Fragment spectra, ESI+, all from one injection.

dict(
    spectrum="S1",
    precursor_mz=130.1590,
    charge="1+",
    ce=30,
    peak_list=[(130.159,10000,"C8H20N+ precursor"),(88.112,4585,"C5H14N+ (C3H6 lost)"),(74.096,975,"C4H12N+ (C4H8 lost)")]
)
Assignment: Ion formula C8H20N+; adduct and structure open. Confidence 1.00. Elutes at 1.1 min.

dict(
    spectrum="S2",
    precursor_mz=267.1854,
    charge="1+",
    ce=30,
    peak_list=[(267.186,10000,"C18H23N2+ precursor"),(183.092,4771,"C12H11N2+ (C6H12 lost)"),(166.065,1379,"C12H8N+"),(182.084,228)]
)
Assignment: Ion formula C18H23N2+; adduct and structure open. Confidence 1.00. Elutes at 1.1 min.
Ranked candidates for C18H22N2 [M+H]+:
CC(C)CC(C)N=C1C=CC(=Nc2ccccc2)C=C1 0.30
CCC(C)C(C)N=C1C=CC(=Nc2ccccc2)C=C1 0.04
not listed 0.66

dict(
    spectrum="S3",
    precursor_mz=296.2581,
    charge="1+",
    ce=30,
    peak_list=[(279.232,10000,"C18H31O2+ (NH3 lost)"),(127.112,8462,"C8H15O+"),(169.122,6333,"C10H17O2+"),(296.258,5010,"C18H34NO2+ precursor"),(135.117,4802,"C10H15+"),(233.226,4746,"C17H29+ (CH5NO2 lost)"),(81.070,4712,"C6H9+"),(95.085,4609,"C7H11+"),(109.101,4514,"C8H13+"),(121.101,3525,"C9H13+"),(261.221,3254,"C18H29O+ (H2O + NH3 lost)"),(107.085,2428,"C8H11+"),(83.085,2279,"C6H11+"),(123.117,2097,"C9H15+")]
)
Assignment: Ion formula C18H34NO2+; adduct and structure open. Confidence 0.98. Elutes at 1.1 min.

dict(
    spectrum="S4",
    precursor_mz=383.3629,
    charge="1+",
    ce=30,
    peak_list=[(88.112,10000,"C5H14N+"),(85.028,5054,"C4H5O2+"),(95.086,391),(83.086,386),(145.049,345)]
)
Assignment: Tentative composition C23H47N2O2+. Confidence 0.70. Elutes at 1.1 min.

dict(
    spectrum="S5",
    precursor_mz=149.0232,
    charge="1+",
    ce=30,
    peak_list=[(149.023,10000,"C8H5O3+ precursor"),(121.029,2206,"C7H5O2+ (CO lost)"),(121.039,350),(93.034,239,"C6H5O+ (C2O2 lost)"),(111.044,123)]
)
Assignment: Ion formula C8H5O3+; adduct and structure open. Confidence 1.00. Elutes at 1.1 min.

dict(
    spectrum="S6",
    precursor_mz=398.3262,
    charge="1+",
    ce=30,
    peak_list=[(85.028,10000,"C4H5O2+"),(398.326,9321,"C23H44NO4+ precursor"),(339.253,545,"C20H35O4+ (C3H9N lost)"),(144.102,386)]
)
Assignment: [M+H]+ of CAR 16:1, C23H43NO4 (rule-based lipid annotation). Elutes at 1.1 min.

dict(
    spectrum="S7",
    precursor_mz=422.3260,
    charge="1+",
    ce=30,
    peak_list=[(85.028,10000,"C4H5O2+"),(422.326,9395,"C25H44NO4+ precursor"),(95.086,638,"C7H11+"),(81.070,534,"C6H9+"),(144.102,416,"C7H14NO2+"),(363.253,415,"C22H35O4+ (C3H9N lost)"),(109.101,354),(135.117,351),(121.102,345),(83.086,338)]
)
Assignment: Ion formula C25H44NO4+; adduct and structure open. Confidence 1.00. Elutes at 1.1 min.

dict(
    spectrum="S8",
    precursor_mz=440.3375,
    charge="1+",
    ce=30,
    peak_list=[(440.337,10000,"C25H46NO5+ precursor"),(85.028,2607,"C4H5O2+"),(144.102,540,"C7H14NO2+"),(83.086,502,"C6H11+"),(162.113,480,"C7H16NO3+"),(121.101,402,"C9H13+"),(81.070,396,"C6H9+"),(95.086,325,"C7H11+"),(135.117,304,"C10H15+"),(97.101,259,"C7H13+"),(219.211,217,"C16H27+"),(145.049,213,"C6H9O4+"),(109.101,196,"C8H13+"),(149.133,194,"C11H17+")]
)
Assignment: CAR 18:2;O, C25H45NO5, [M+H]+; acylcarnitine by its class-specific fragments. The places of the oxygens and of any double bond are not determined. Elutes at 1.1 min.

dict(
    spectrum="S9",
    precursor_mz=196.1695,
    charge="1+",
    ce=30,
    peak_list=[(196.169,10000,"C12H22NO+ precursor"),(95.086,84,"C7H11+"),(84.044,71,"C4H6NO+"),(81.070,51,"C6H9+")]
)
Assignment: Ion formula C12H22NO+; adduct and structure open. Confidence 1.00. Elutes at 1.1 min.

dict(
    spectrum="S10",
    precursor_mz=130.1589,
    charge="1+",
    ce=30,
    peak_list=[(130.159,10000,"C8H20N+ precursor"),(88.112,4407,"C5H14N+ (C3H6 lost)"),(74.096,992,"C4H12N+ (C4H8 lost)")]
)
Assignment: Ion formula C8H20N+; adduct and structure open. Confidence 1.00. Elutes at 1.1 min.

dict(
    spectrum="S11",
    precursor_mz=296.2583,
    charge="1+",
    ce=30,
    peak_list=[(279.232,10000,"C18H31O2+ (NH3 lost)"),(127.112,5288,"C8H15O+"),(296.258,4795,"C18H34NO2+ precursor"),(95.085,4470,"C7H11+"),(81.070,3992,"C6H9+"),(135.117,3992,"C10H15+"),(169.122,3643,"C10H17O2+"),(233.226,3613,"C17H29+ (CH5NO2 lost)"),(109.101,3313,"C8H13+"),(121.101,3071,"C9H13+"),(261.221,3000,"C18H29O+ (H2O + NH3 lost)"),(93.070,2059,"C7H9+"),(83.086,2015,"C6H11+"),(123.117,1967,"C9H15+")]
)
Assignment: Ion formula C18H34NO2+; adduct and structure open. Confidence 0.98. Elutes at 1.1 min.

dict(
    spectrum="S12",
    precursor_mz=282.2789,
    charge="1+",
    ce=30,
    peak_list=[(282.279,10000,"C18H36NO+ precursor"),(97.101,1456,"C7H13+"),(83.086,1350,"C6H11+"),(247.243,1285,"C18H31+ (H2O + NH3 lost)"),(265.254,1138,"C18H33O+ (NH3 lost)"),(95.085,1088,"C7H11+"),(81.070,914,"C6H9+"),(252.268,684),(264.269,627),(111.117,623,"C8H15+"),(109.101,605,"C8H13+"),(114.091,547,"C6H12NO+"),(135.117,506,"C10H15+"),(149.132,452,"C11H17+")]
)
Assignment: Level 3: C18H35NO | [M+H]+ | FA 18:1 amide or isomer. The chain is known only by its carbons and double bonds. Elutes at 1.2 min.

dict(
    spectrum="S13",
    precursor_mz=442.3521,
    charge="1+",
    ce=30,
    peak_list=[(442.352,10000,"C25H48NO5+ precursor"),(85.028,7856,"C4H5O2+"),(145.049,774,"C6H9O4+"),(144.102,363,"C7H14NO2+"),(95.086,271),(83.085,270)]
)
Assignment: CAR 18:1;O, C25H47NO5, [M+H]+; acylcarnitine by its class-specific fragments. Elutes at 1.2 min.

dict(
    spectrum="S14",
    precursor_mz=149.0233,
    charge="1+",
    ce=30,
    peak_list=[(149.023,10000,"C8H5O3+ precursor"),(121.028,2153,"C7H5O2+ (CO lost)"),(121.039,408),(93.033,244,"C6H5O+ (C2O2 lost)"),(111.044,244)]
)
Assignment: Ion formula C8H5O3+; adduct and structure open. Confidence 1.00. Elutes at 1.2 min.

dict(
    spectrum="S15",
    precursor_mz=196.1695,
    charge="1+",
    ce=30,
    peak_list=[(196.170,10000,"C12H22NO+ precursor"),(95.085,90,"C7H11+"),(84.044,84,"C4H6NO+"),(81.070,67,"C6H9+")]
)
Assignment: Ion formula C12H22NO+; adduct and structure open. Confidence 1.00. Elutes at 1.2 min.

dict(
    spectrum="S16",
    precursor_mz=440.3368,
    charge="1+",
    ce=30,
    peak_list=[(440.337,10000,"C25H46NO5+ precursor"),(85.028,2338,"C4H5O2+"),(144.102,535,"C7H14NO2+"),(83.085,477,"C6H11+"),(162.112,446,"C7H16NO3+"),(81.070,323,"C6H9+"),(121.101,306,"C9H13+"),(135.117,294,"C10H15+"),(219.211,289,"C16H27+"),(95.086,244,"C7H11+"),(145.049,238,"C6H9O4+"),(97.101,213,"C7H13+"),(109.101,172,"C8H13+"),(107.085,159,"C8H11+")]
)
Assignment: CAR 18:2;O, C25H45NO5, [M+H]+; acylcarnitine by its class-specific fragments. The places of the oxygens and of any double bond are not determined. Elutes at 1.2 min.

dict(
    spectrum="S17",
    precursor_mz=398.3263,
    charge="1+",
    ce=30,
    peak_list=[(85.028,10000,"C4H5O2+"),(398.327,8228,"C23H44NO4+ precursor"),(339.254,717,"C20H35O4+ (C3H9N lost)"),(353.248,709),(144.102,333)]
)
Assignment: acylcarnitine; CAR 16:1; C23H43NO4; [M+H]+. Elutes at 1.2 min.

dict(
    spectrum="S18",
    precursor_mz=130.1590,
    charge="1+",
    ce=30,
    peak_list=[(130.159,10000,"C8H20N+ precursor"),(88.112,4656,"C5H14N+ (C3H6 lost)"),(74.096,988,"C4H12N+ (C4H8 lost)")]
)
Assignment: Ion formula C8H20N+; adduct and structure open. Confidence 1.00. Elutes at 1.2 min.

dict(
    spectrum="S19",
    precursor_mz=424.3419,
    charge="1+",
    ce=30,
    peak_list=[(424.341,10000,"C25H46NO4+ precursor"),(85.028,9795,"C4H5O2+"),(83.085,522,"C6H11+"),(144.102,419,"C7H14NO2+"),(97.101,377),(95.085,298)]
)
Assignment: Ion formula C25H46NO4+; adduct and structure open. Class: Fatty Acyls. Confidence 1.00. Elutes at 1.2 min.

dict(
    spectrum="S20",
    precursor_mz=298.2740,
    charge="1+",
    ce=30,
    peak_list=[(141.127,10000,"C9H17O+"),(298.274,8608,"C18H36NO2+ precursor"),(81.070,6055,"C6H9+"),(97.101,5693,"C7H13+"),(71.086,5444,"C5H11+"),(83.086,5044,"C6H11+"),(263.237,4631,"C18H31O+ (H2O + NH3 lost)"),(245.226,4612,"C18H29+ (2 H2O + NH3 lost)"),(123.117,4529,"C9H15+"),(95.086,3840,"C7H11+"),(111.117,3721,"C8H15+"),(109.101,3467,"C8H13+"),(253.253,3176,"C17H33O+ (CH3NO lost)"),(281.247,2673,"C18H33O2+ (NH3 lost)")]
)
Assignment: Ion formula C18H36NO2+; adduct and structure open. Confidence 1.00. Elutes at 1.2 min.

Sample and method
Organism: Homo sapiens
Mass spectrometer: Thermo Q Exactive HF hybrid Orbitrap
Sample: treatment: fatty acid supplementation; genotype: HADHA knockout; mass range: lowmz; method: reversed phase C18, positive mode; time: 6 days; material: iPSC-derived cardiomyocytes
Data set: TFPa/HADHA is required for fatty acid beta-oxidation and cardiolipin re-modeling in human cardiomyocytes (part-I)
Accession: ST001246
